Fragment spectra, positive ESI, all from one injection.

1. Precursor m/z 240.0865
55.0176:164[C3H3O+ (C8H11NO4 lost)] 65.0382:154[C5H5+ (C6H9NO5 lost)] 68.0491:226[C4H6N+ (C7H8O5 lost)] 84.0440:140[C4H6NO+ (C7H8O4 lost)] 85.0280:418[C4H5O2+ (C7H9NO3 lost)] 93.0331:999[C6H5O+ (C5H9NO4 lost)] 108.0440:127[C6H6NO+ (C5H8O4 lost)] 110.0596:661[C6H8NO+ (C5H6O4 lost)] 111.0434:90[C6H7O2+ (C5H7NO3 lost)] 114.0546:444[C5H8NO2+ (C6H6O3 lost)] 121.0280:163[C7H5O2+ (C4H9NO3 lost)] 136.0391:536[C7H6NO2+ (C4H8O3 lost)] 149.0596:81[C9H9O2+ (C2H5NO3 lost)] 151.0386:172[C8H7O3+ (C3H7NO2 lost)] 152.0702:186[C8H10NO2+ (C3H4O3 lost)] 177.0547:101[C10H9O3+ (CH5NO2 lost)] 194.0810:739[C10H12NO3+ (CH2O2 lost)] 240.0871:110[C11H14NO5+ precursor]
Annotation: C11H14NO5+; most likely C11H13NO5 as [M+H]+. No structure assigned. tR 109 s.
Candidates for C11H13NO5 [M+H]+, with the chance of each: Cc1cc(O)c(C2CCC(C(=O)O)N2)c(=O)o1 (in silico): 15%; CC(=NC(C)C(=O)O)c1c(O)oc(C)cc1=O (in silico): 3%; other: 82%

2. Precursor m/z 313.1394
74.0235:45[C2H4NO2+] 84.0443:262[C4H6NO+] 110.0600:130[C6H8NO+] 114.0549:97[C5H8NO2+ (C9H13NO4 lost)] 126.0549:66[C6H8NO2+ (C8H13NO4 lost)] 138.0549:999[C7H8NO2+ (C7H13NO4 lost)] 156.0654:79[C7H10NO3+ (C7H11NO3 lost)] 172.0606:51[C7H10NO4+ (C7H11NO2 lost)] 184.0605:606[C8H10NO4+ (C6H11NO2 lost)] 267.0975:82[C12H15N2O5+ (C2H6O lost)]
Annotation: The ion is C14H21N2O6+. tR 110 s.

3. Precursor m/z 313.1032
68.0493:41[C4H6N+] 74.0235:50[C2H4NO2+] 84.0442:262[C4H6NO+] 96.0443:40[C5H6NO+] 110.0599:134[C6H8NO+] 114.0549:98[C5H8NO2+ (C8H9NO5 lost)] 126.0548:62[C6H8NO2+ (C7H9NO5 lost)] 138.0549:999[C7H8NO2+ (C6H9NO5 lost)] 156.0654:75[C7H10NO3+ (C6H7NO4 lost)] 172.0604:48[C7H10NO4+ (C6H7NO3 lost)] 184.0604:608[C8H10NO4+ (C5H7NO3 lost)] 267.0974:76[C12H15N2O5+ (CH2O2 lost)]
Annotation: The ion is C13H17N2O7+. tR 110 s.

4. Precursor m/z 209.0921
70.0648:999[C4H8N+ (C6H5NO3 lost)] 84.0441:383[C4H6NO+ (C6H7NO2 lost)] 105.0125:97 117.0125:59 123.0231:126 125.0707:41[C6H9N2O+ (C4H4O2 lost)] 135.0231:188 181.0972:81[C9H13N2O2+ (CO lost)]
Annotation: The ion is C10H13N2O3+. May be an in-source fragment. tR 111 s.

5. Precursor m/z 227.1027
68.0492:160[C4H6N+ (C6H9NO4 lost)] 70.0648:999[C4H8N+ (C6H7NO4 lost)] 84.0441:432[C4H6NO+ (C6H9NO3 lost)] 86.0598:263[C4H8NO+ (C6H7NO3 lost)] 86.0961:382[C5H12N+ (C5H3NO4 lost)] 114.0548:119[C5H8NO2+ (C5H7NO2 lost)] 116.0704:137[C5H10NO2+ (C5H5NO2 lost)] 140.9865:48 152.9864:93 181.0972:95[C9H13N2O2+ (CH2O2 lost)] 209.0921:66[C10H13N2O3+ (H2O lost)]
Annotation: C10H15N2O4+; most likely C10H14N2O4 as [M+H]+. No structure assigned. tR 111 s.

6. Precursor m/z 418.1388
88.0214:82[C3H6NS+] 97.0281:419[C5H5O2+] 98.0597:166[C5H8NO+] 110.0347:100[C4H4N3O+] 118.0320:96[C4H8NOS+] 127.0612:113[C4H7N4O+] 128.0453:223[C4H6N3O2+] 134.0268:140[C4H8NO2S+] 144.0654:999[C6H10NO3+] 148.0423:52[C5H10NO2S+] 152.0453:51[C6H6N3O2+] 160.0429:64[C6H10NO2S+] 169.0317:62[C8H9O2S+] 176.0372:49[C6H10NO3S+] 186.0586:72[C8H12NO2S+]
Annotation: C15H24N5O7S+; most likely C15H23N5O7S as [M+H]+. No structure assigned. tR 111 s.
Candidates for C15H23N5O7S [M+H]+, with the chance of each: CC(=O)NC(CCSCC1OC(n2cnc(C(N)=O)c2N)C(O)C1O)C(=O)O (in silico): 19%; other: 81%

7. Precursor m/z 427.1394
97.0282:195[C5H5O2+] 98.0598:80[C5H8NO+] 118.0319:58[C4H8NOS+] 134.0269:78[C4H8NO2S+] 136.0617:999[C5H6N5+] 144.0655:558[C6H10NO3+] 160.0428:42[C6H10NO2S+] 186.0582:54[C8H12NO2S+]
Annotation: C16H23N6O6S+; most likely C16H22N6O6S as [M+H]+. No structure assigned. tR 112 s.
Candidates for C16H22N6O6S [M+H]+, with the chance of each: CC(=O)NC(CCSCC1OC(n2cnc3c(N)ncnc32)C(O)C1O)C(=O)O (in silico): 21%; other: 79%

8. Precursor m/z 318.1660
72.0807:999[C4H10N+] 84.0443:211[C4H6NO+] 89.0708:47[C3H9N2O+] 98.0963:45[C6H12N+] 118.0862:588[C5H12NO2+] 130.0498:155[C5H8NO3+ (C8H16N2O3 lost)] 155.0814:53[C7H11N2O2+ (C6H13NO4 lost)] 156.1018:97[C8H14NO2+ (C5H10N2O4 lost)] 166.0498:45[C8H8NO3+ (C5H16N2O3 lost)] 184.0605:121[C8H10NO4+ (C5H14N2O2 lost)] 184.0968:212[C9H14NO3+ (C4H10N2O3 lost)] 201.0869:79[C8H13N2O4+ (C5H11NO2 lost)] 219.0976:45[C8H15N2O5+ (C5H9NO lost)] 230.1024:90[C10H16NO5+ (C3H8N2O lost)] 237.1233:53[C12H17N2O3+ (CH7NO3 lost)] 247.1288:246[C10H19N2O5+ (C3H5NO lost)] 272.1606:52[C12H22N3O4+ (CH2O2 lost)]
Annotation: The ion is C13H24N3O6+. tR 113 s.

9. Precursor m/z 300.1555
70.0649:86[C4H8N+] 72.0805:999[C4H10N+] 84.0441:257[C4H6NO+] 86.0963:141[C5H12N+] 98.0963:268[C6H12N+] 110.0600:163[C6H8NO+ (C7H14N2O4 lost)] 130.0498:81[C5H8NO3+ (C8H14N2O2 lost)] 138.0548:73[C7H8NO2+ (C6H14N2O3 lost)] 155.0808:113[C7H11N2O2+ (C6H11NO3 lost)] 156.1027:66 166.0496:94[C8H8NO3+ (C5H14N2O2 lost)] 183.0761:119[C8H11N2O3+ (C5H11NO2 lost)] 184.0608:93[C8H10NO4+ (C5H12N2O lost)] 184.0974:97[C9H14NO3+ (C4H8N2O2 lost)] 190.0875:67 201.1236:91[C9H17N2O3+ (C4H5NO2 lost)] 237.1230:84[C12H17N2O3+ (CH5NO2 lost)] 254.1016:83[C12H16NO5+ (CH6N2 lost)]
Annotation: The ion is C13H22N3O5+. This ion alone may not settle the call. tR 114 s.

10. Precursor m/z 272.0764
57.0334:94[C3H5O+] 70.0652:85[C4H8N+] 84.0443:245[C4H6NO+ (C7H8O6 lost)] 85.0283:446[C4H5O2+ (C7H9NO5 lost)] 96.0443:63[C5H6NO+ (C6H8O6 lost)] 98.0965:103 106.0651:108[C7H8N+ (C4H6O7 lost)] 118.0648:91[C8H8N+ (C3H6O7 lost)] 134.0600:479[C8H8NO+ (C3H6O6 lost)] 136.0759:86[C8H10NO+ (C3H4O6 lost)] 138.0549:57[C7H8NO2+ (C4H6O5 lost)] 142.0500:66[C6H8NO3+ (C5H6O4 lost)] 162.0549:999[C9H8NO2+ (C2H6O5 lost)] 164.0704:256[C9H10NO2+ (C2H4O5 lost)] 180.0656:402[C9H10NO3+ (C2H4O4 lost)] 190.0496:67[C10H8NO3+ (CH6O4 lost)] 208.0604:882[C10H10NO4+ (CH2O2 + H2O lost)] 226.0709:87[C10H12NO5+ (CH2O2 lost)]
Annotation: C11H14NO7+; most likely C11H13NO7 as [M+H]+. No structure assigned. tR 115 s.

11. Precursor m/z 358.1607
70.0648:59[C4H8N+] 72.0805:937[C4H10N+] 84.0442:999[C4H6NO+] 118.0862:190[C5H12NO2+] 130.0498:290[C5H8NO3+] 137.1072:83[C8H13N2+] 138.0914:139[C8H12NO+] 156.1015:98[C8H14NO2+] 167.0818:66[C8H11N2O2+ (C7H13NO5 lost)] 183.1128:70[C9H15N2O2+ (C6H9NO5 lost)] 184.0970:135[C9H14NO3+ (C6H10N2O4 lost)] 195.0754:44[C9H11N2O3+ (C6H13NO4 lost)] 223.0718:117[C10H11N2O4+ (C5H13NO3 lost)] 241.0821:114[C10H13N2O5+ (C5H11NO2 lost)] 294.1458:84 312.1562:91
Annotation: The ion is C15H24N3O7+. Class: Carboxylic acids and derivatives. tR 116 s.

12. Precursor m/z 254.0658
69.0331:71[C4H5O+ (C7H7NO5 lost)] 70.0647:82[C4H8N+ (C7H4O6 lost)] 81.0331:120[C5H5O+ (C6H7NO5 lost)] 84.0440:179[C4H6NO+ (C7H6O5 lost)] 85.0281:91[C4H5O2+ (C7H7NO4 lost)] 106.0649:192[C7H8N+ (C4H4O6 lost)] 111.0914:704 118.0648:105[C8H8N+ (C3H4O6 lost)] 130.0495:49[C5H8NO3+ (C6H4O3 lost)] 134.0599:413[C8H8NO+ (C3H4O5 lost)] 136.0755:111[C8H10NO+ (C3H2O5 lost)] 138.0550:67[C7H8NO2+ (C4H4O4 lost)] 162.0549:999[C9H8NO2+ (C2H4O4 lost)] 164.0705:370[C9H10NO2+ (C2H2O4 lost)] 180.0657:338[C9H10NO3+ (C2H2O3 lost)] 190.0496:80[C10H8NO3+ (CH2O2 + H2O lost)] 208.0607:778[C10H10NO4+ (CH2O2 lost)] 208.1445:109
Annotation: The ion is C11H12NO6+. tR 116 s.

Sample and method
Source: Amycolatopsis japonicum
MS platform: Orbitrap ID-X
Preparation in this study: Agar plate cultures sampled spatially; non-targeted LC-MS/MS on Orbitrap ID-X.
Sample metadata: setting: agar plate; genotype: EDDS gene deletion mutant
Data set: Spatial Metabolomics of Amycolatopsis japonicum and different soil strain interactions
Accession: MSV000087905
